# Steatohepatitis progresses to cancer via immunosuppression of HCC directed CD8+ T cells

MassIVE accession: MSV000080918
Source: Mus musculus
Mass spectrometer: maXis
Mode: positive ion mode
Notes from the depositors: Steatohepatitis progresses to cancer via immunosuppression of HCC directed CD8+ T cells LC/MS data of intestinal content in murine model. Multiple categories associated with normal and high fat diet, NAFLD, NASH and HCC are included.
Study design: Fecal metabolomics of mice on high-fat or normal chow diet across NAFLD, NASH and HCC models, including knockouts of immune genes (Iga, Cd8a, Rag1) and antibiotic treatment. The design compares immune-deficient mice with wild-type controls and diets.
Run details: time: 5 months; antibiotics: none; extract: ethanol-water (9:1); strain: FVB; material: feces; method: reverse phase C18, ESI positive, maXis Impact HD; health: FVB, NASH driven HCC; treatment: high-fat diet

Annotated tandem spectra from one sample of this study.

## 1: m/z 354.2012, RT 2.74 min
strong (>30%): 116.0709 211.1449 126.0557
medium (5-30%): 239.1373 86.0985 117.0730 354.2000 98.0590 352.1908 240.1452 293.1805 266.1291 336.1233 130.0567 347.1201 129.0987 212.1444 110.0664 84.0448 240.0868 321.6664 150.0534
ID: Likely formula C17H27N3O5 ([M+H]+, ion C17H28N3O5+). Likely class: Carboxylic acids and derivatives. Estimated probability 0.92.
Ranked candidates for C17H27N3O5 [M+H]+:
  CCC(C)C(NC(=O)C1CCCN1C=O)C(=O)N1CCCC1C(=O)O (in silico) (12%)
  CC(C)CC(NC(=O)C1CCCN1C=O)C(=O)N1CCCC1C(=O)O (in silico) (6%)
  other (82%)
Peaks:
  354.2000: precursor
  266.1291: C16H16N3O+ (loss of CH12O4)
  240.0868: C11H14NO5+
  239.1373: C12H19N2O3+
  212.1444: C15H18N+
  150.0534: C8H8NO2+
  126.0557: C6H8NO2+
  116.0709: C5H10NO2+
  98.0590: C5H8NO+
  84.0448: C4H6NO+

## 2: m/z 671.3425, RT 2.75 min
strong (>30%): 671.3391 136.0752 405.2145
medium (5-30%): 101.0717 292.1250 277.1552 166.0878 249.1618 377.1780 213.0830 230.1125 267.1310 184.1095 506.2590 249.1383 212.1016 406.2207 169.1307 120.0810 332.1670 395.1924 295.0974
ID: Level 4: C37H41F3N8O | [M+H]+.
Peaks:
  671.3391: precursor
  212.1016: C7H13F3N3O+
  136.0752: C8H10NO+
  101.0717: C4H9N2O+

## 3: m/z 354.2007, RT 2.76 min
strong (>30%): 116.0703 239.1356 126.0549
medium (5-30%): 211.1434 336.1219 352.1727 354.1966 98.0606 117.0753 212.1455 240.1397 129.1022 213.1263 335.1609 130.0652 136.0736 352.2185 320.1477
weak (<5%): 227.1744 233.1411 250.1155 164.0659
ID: Likely formula C17H27N3O5 ([M+H]+, ion C17H28N3O5+). Likely class: Carboxylic acids and derivatives. Estimated probability 0.93.
Ranked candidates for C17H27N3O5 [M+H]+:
  CCC(C)C(NC(=O)C1CCCN1C=O)C(=O)N1CCCC1C(=O)O (in silico) (12%)
  CC(C)CC(NC(=O)C1CCCN1C=O)C(=O)N1CCCC1C(=O)O (in silico) (6%)
  other (82%)
Peaks:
  354.1966: precursor
  250.1155: C12H16N3O3+
  239.1356: C12H19N2O3+
  227.1744: C12H23N2O2+
  213.1263: C15H17O+
  211.1434: C11H19N2O2+
  164.0659: C4H10N3O4+
  136.0736: C8H10NO+
  130.0652: C9H8N+
  129.1022: C6H13N2O+
  126.0549: C6H8NO2+
  116.0703: C5H10NO2+
  98.0606: C5H8NO+

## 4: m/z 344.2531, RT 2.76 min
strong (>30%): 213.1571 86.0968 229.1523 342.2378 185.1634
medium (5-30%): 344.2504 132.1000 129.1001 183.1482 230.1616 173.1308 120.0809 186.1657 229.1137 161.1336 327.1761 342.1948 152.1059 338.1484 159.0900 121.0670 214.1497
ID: Likely formula C17H33N3O4 ([M+H]+, ion C17H34N3O4+). Estimated probability 0.94.
Peaks:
  344.2504: precursor
  229.1523: C11H21N2O3+
  213.1571: C11H21N2O2+
  185.1634: C10H21N2O+
  183.1482: C10H19N2O+
  173.1308: C13H17+
  159.0900: C10H11N2+
  152.1059: C9H14NO+
  132.1000: C6H14NO2+
  129.1001: C6H13N2O+
  120.0809: C8H10N+
  86.0968: C5H12N+

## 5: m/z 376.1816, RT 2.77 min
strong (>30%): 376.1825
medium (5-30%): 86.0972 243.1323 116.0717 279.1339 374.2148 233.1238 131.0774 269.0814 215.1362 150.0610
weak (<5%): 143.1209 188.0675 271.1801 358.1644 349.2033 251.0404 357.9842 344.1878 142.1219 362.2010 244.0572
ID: Likely formula C17H27N3O5 ([M+Na]+, ion C17H27N3NaO5+). Another ion of the same compound would help confirm this. Estimated probability 0.90.
Peaks:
  376.1825: precursor
  279.1339: C14H19N2O4+ (loss of C3H8NNaO)
  244.0572: C11H11NNaO4+
  233.1238: C11H18N2NaO2+
  142.1219: C8H16NO+
  116.0717: C5H10NO2+
  86.0972: C5H12N+
